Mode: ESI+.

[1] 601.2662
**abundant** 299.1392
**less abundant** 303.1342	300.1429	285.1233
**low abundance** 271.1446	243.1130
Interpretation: Fragments: 299.1392 C17H19N2O3+, 285.1233 C16H17N2O3+. Composition C33H37N4O7+; not identified further. Likely class: Tetrapyrroles and derivatives. (p = 0.95). Elutes at 4.2 min.

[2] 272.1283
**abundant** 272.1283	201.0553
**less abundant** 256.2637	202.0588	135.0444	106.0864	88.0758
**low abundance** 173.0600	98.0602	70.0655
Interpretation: Peaks explained: 201.0553 C12H9O3+, 135.0444 C8H7O2+. C16H17NO3, [M+H]+: Piperyline or an isomer (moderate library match). c1cc(C=CC=CC(=O)N2CCCC2)cc2c1OCO2. Class: Benzodioxoles. Elutes at 4.2 min.

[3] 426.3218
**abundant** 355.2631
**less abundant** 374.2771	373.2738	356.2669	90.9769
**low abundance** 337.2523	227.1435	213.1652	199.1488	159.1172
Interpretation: Peaks explained: 373.2738 C24H37O3+, 355.2631 C24H35O2+, 213.1652 C16H21+. cholic acid, CC(CCC(=O)O)C1CCC2C3C(O)CC4CC(O)CCC4(C)C3CC(O)C12C or a close isomer (C24H40O5, [M+NH4]+). Likely class: Steroids and steroid derivatives. (p = 0.95). Elutes at 4.3 min.
Possible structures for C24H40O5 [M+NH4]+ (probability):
cholic acid, CC(CCC(=O)O)C1CCC2C3C(O)CC4CC(O)CCC4(C)C3CC(O)C12C, p=0.43
Muricholic acid, CC(CCC(=O)O)C1CCC2C3C(O)C(O)C4CC(O)CCC4(C)C3CCC12C, p=0.10
CC(CCC(=O)O)C1C(O)CC2C3C(O)CC4CCCCC4(C)C3CC(O)C21C, p=0.07
CC(CCC(=O)O)C1CC(O)C2C3CCC4CC(O)CCC4(C)C3C(O)CC12C, p=0.05
1,3,12-Trihydroxycholan-24-oic acid, CC(CCC(=O)O)C1CCC2C3CCC4CC(O)CC(O)C4(C)C3CC(O)C12C, p=0.04
none of these, p=0.31

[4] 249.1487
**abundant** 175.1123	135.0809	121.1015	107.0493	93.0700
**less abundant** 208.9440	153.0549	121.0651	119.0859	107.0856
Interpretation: Fragments: 175.1123 C12H15O+, 135.0809 C9H11O+, 93.0700 C7H9+. Likely formula C15H20O3 ([M+H]+, ion C15H21O3+). (p = 0.94). Elutes at 4.3 min.

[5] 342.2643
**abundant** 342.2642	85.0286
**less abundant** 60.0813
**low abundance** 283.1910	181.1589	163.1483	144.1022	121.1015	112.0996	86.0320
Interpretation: Assigned ions: 85.0286 C4H5O2+, 60.0813 C3H10N+. Lipid: CAR 12:1 (C19H35NO4, [M+H]+). Elutes at 4.3 min.

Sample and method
Organism: Homo sapiens
MS platform: Q Exactive
Study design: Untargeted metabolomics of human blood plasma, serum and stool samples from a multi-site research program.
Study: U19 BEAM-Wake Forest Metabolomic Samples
